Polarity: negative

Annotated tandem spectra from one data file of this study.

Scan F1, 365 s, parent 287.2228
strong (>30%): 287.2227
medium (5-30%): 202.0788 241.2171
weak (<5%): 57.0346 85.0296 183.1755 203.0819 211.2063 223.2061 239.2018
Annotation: Composition C16H31O4-; not identified further. Estimated probability 1.00.
Peaks: m/z 57.0346 C3H5O-; m/z 85.0296 C4H5O2-; m/z 183.1755 C12H23O-; m/z 211.2063 C14H27O-; m/z 223.2061 C15H27O-; m/z 239.2018 C15H27O2-; m/z 241.2171 C15H29O2-; m/z 287.2227 C16H31O4- (precursor)

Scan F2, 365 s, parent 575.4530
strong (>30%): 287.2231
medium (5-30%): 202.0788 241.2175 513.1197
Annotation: Composition C32H63O8-; not identified further. Estimated probability 0.99.
Peaks: m/z 241.2175 C15H29O2-; m/z 287.2231 C16H31O4-

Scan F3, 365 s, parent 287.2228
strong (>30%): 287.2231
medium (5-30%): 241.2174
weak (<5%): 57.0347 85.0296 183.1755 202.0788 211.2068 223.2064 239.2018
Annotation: Composition C16H31O4-; not identified further. Estimated probability 1.00.
Peaks: m/z 57.0347 C3H5O-; m/z 85.0296 C4H5O2-; m/z 183.1755 C12H23O-; m/z 211.2068 C14H27O-; m/z 223.2064 C15H27O-; m/z 239.2018 C15H27O2-; m/z 241.2174 C15H29O2-; m/z 287.2231 C16H31O4- (precursor)

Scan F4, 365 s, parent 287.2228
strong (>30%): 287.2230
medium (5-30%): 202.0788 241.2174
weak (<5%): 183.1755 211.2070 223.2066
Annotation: Composition C16H31O4-; not identified further. Estimated probability 1.00.
Peaks: m/z 183.1755 C12H23O-; m/z 211.2070 C14H27O-; m/z 223.2066 C15H27O-; m/z 241.2174 C15H29O2-; m/z 287.2230 C16H31O4- (precursor)

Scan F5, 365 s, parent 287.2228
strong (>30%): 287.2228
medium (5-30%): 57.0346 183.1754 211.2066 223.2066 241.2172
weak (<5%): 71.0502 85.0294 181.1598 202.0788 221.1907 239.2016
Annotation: Composition C16H31O4-; not identified further. Estimated probability 1.00.
Peaks: m/z 57.0346 C3H5O-; m/z 71.0502 C4H7O-; m/z 85.0294 C4H5O2-; m/z 181.1598 C12H21O-; m/z 183.1754 C12H23O-; m/z 211.2066 C14H27O-; m/z 221.1907 C15H25O-; m/z 223.2066 C15H27O-; m/z 239.2016 C15H27O2-; m/z 241.2172 C15H29O2-; m/z 287.2228 C16H31O4- (precursor)

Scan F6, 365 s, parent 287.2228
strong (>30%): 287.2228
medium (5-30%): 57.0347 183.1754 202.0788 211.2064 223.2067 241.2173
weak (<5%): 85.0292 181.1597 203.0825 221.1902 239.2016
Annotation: Composition C16H31O4-; not identified further. Estimated probability 1.00.
Peaks: m/z 57.0347 C3H5O-; m/z 85.0292 C4H5O2-; m/z 181.1597 C12H21O-; m/z 183.1754 C12H23O-; m/z 211.2064 C14H27O-; m/z 221.1902 C15H25O-; m/z 223.2067 C15H27O-; m/z 239.2016 C15H27O2-; m/z 241.2173 C15H29O2-; m/z 287.2228 C16H31O4- (precursor)

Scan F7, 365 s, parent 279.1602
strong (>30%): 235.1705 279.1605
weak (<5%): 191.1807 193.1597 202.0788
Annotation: C16H23O4-; most likely C16H24O4 as [M-H]-. No structure assigned. Estimated probability 1.00.
Possible structures for C16H24O4 [M-H]- (probability): 2,4-dihydroxy-6-nonylbenzoic acid, CCCCCCCCCc1cc(O)cc(O)c1C(=O)O (in silico), p=0.15; Cytosporone U, CCCCCCCCc1c(O)cc(O)cc1CC(=O)O, p=0.03; other, p=0.82
Peaks: m/z 193.1597 C13H21O-; m/z 235.1705 C15H23O2-; m/z 279.1605 C16H23O4- (precursor)

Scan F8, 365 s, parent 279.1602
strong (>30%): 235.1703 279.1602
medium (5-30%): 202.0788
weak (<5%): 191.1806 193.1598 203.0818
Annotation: C16H23O4-; most likely C16H24O4 as [M-H]-. No structure assigned. Estimated probability 1.00.
Possible structures for C16H24O4 [M-H]- (probability): 2,4-dihydroxy-6-nonylbenzoic acid, CCCCCCCCCc1cc(O)cc(O)c1C(=O)O (in silico), p=0.15; Cytosporone U, CCCCCCCCc1c(O)cc(O)cc1CC(=O)O, p=0.03; other, p=0.82
Peaks: m/z 193.1598 C13H21O-; m/z 235.1703 C15H23O2-; m/z 279.1602 C16H23O4- (precursor)

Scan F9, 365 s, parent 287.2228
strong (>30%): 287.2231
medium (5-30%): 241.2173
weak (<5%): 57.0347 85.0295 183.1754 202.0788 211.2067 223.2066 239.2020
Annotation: Composition C16H31O4-; not identified further. Estimated probability 1.00.
Peaks: m/z 57.0347 C3H5O-; m/z 85.0295 C4H5O2-; m/z 183.1754 C12H23O-; m/z 211.2067 C14H27O-; m/z 223.2066 C15H27O-; m/z 239.2020 C15H27O2-; m/z 241.2173 C15H29O2-; m/z 287.2231 C16H31O4- (precursor)

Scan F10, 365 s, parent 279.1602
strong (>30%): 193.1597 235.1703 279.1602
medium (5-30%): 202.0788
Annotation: C16H23O4-; most likely C16H24O4 as [M-H]-. No structure assigned. Estimated probability 0.99.
Possible structures for C16H24O4 [M-H]- (probability): 2,4-dihydroxy-6-nonylbenzoic acid, CCCCCCCCCc1cc(O)cc(O)c1C(=O)O (in silico), p=0.15; Cytosporone U, CCCCCCCCc1c(O)cc(O)cc1CC(=O)O, p=0.03; other, p=0.82
Peaks: m/z 193.1597 C13H21O-; m/z 235.1703 C15H23O2-; m/z 279.1602 C16H23O4- (precursor)

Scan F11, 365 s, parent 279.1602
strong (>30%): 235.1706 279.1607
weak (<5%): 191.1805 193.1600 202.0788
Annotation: C16H23O4-; most likely C16H24O4 as [M-H]-. No structure assigned. Estimated probability 1.00.
Possible structures for C16H24O4 [M-H]- (probability): 2,4-dihydroxy-6-nonylbenzoic acid, CCCCCCCCCc1cc(O)cc(O)c1C(=O)O (in silico), p=0.15; Cytosporone U, CCCCCCCCc1c(O)cc(O)cc1CC(=O)O, p=0.03; other, p=0.82
Peaks: m/z 193.1600 C13H21O-; m/z 235.1706 C15H23O2-; m/z 279.1607 C16H23O4- (precursor)

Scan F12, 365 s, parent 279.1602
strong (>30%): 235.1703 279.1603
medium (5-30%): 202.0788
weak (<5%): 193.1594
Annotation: C16H23O4-; most likely C16H24O4 as [M-H]-. No structure assigned. Estimated probability 1.00.
Possible structures for C16H24O4 [M-H]- (probability): 2,4-dihydroxy-6-nonylbenzoic acid, CCCCCCCCCc1cc(O)cc(O)c1C(=O)O (in silico), p=0.15; Cytosporone U, CCCCCCCCc1c(O)cc(O)cc1CC(=O)O, p=0.03; other, p=0.82
Peaks: m/z 193.1594 C13H21O-; m/z 235.1703 C15H23O2-; m/z 279.1603 C16H23O4- (precursor)

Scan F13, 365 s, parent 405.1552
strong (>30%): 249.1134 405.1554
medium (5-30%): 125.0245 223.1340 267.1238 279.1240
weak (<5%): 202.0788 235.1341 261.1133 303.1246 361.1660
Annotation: C21H25O8-; most likely C21H26O8 as [M-H]-. No structure assigned. Estimated probability 0.95.
Peaks: m/z 125.0245 C6H5O3-; m/z 223.1340 C13H19O3-; m/z 235.1341 C14H19O3-; m/z 249.1134 C14H17O4-; m/z 261.1133 C15H17O4-; m/z 267.1238 C14H19O5-; m/z 279.1240 C15H19O5-; m/z 303.1246 C17H19O5-; m/z 361.1660 C20H25O6-; m/z 405.1554 C21H25O8- (precursor)

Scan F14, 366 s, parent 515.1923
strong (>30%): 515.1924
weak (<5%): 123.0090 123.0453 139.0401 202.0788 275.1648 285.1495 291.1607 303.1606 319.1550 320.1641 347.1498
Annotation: Best ion formula, uncertain: C27H31O10-. Estimated probability 0.58.
Peaks: m/z 123.0453 C7H7O2-; m/z 139.0401 C7H7O3-; m/z 275.1648 C17H23O3-; m/z 285.1495 C18H21O3-; m/z 291.1607 C17H23O4-; m/z 303.1606 C18H23O4-; m/z 319.1550 C18H23O5-; m/z 347.1498 C19H23O6-; m/z 515.1924 C27H31O10- (precursor)

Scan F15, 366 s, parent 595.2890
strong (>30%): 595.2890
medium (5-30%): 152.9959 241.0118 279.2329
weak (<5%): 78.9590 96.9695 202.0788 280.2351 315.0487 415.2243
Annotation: Fragments are those of a lysophosphatidylinositol. Mass fits LPI 18:2, C27H49O12P, as [M-H]-.
Peaks: m/z 78.9590 O3P-; m/z 96.9695 H2O4P-; m/z 152.9959 C3H6O5P-; m/z 241.0118 C6H10O8P-; m/z 279.2329 C18H31O2-; m/z 315.0487 C9H16O10P-; m/z 415.2243 C21H36O6P-; m/z 595.2890 C27H48O12P- (precursor)

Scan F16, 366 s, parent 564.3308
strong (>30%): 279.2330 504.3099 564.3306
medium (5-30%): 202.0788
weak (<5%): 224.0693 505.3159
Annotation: [M+HCOO]- of LPC 18:2, C26H50NO7P (rule-based lipid annotation). Double-bond position and branching are not determined.
Peaks: m/z 224.0693 C7H15NO5P-; m/z 279.2330 C18H31O2-; m/z 504.3099 C25H47NO7P-; m/z 564.3306 C27H51NO9P- (precursor)

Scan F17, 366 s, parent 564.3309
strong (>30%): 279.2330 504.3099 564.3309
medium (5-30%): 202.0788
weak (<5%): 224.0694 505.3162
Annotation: lysophosphatidylcholine; LPC 18:2; C26H50NO7P; [M+HCOO]-.
Peaks: m/z 224.0694 C7H15NO5P-; m/z 279.2330 C18H31O2-; m/z 504.3099 C25H47NO7P-; m/z 564.3309 C27H51NO9P- (precursor)

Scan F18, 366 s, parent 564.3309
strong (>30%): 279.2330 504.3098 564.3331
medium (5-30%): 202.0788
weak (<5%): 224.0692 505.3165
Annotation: Level 3: LPC 18:2 | C26H50NO7P | [M+HCOO]-. Double-bond position and branching are not determined.
Peaks: m/z 224.0692 C7H15NO5P-; m/z 279.2330 C18H31O2-; m/z 504.3098 C25H47NO7P-; m/z 564.3331 C27H51NO9P- (precursor)

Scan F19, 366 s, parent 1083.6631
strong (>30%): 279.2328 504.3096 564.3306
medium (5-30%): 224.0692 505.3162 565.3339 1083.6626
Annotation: No confident match or formula.

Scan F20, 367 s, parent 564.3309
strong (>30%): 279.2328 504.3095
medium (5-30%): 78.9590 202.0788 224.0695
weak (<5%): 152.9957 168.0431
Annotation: Level 3: LPC 18:2 | C26H50NO7P | [M+HCOO]-. Possibly an in-source product of F19.
Peaks: m/z 78.9590 O3P-; m/z 168.0431 C4H11NO4P-; m/z 224.0695 C7H15NO5P-; m/z 279.2328 C18H31O2-; m/z 504.3095 C25H47NO7P-
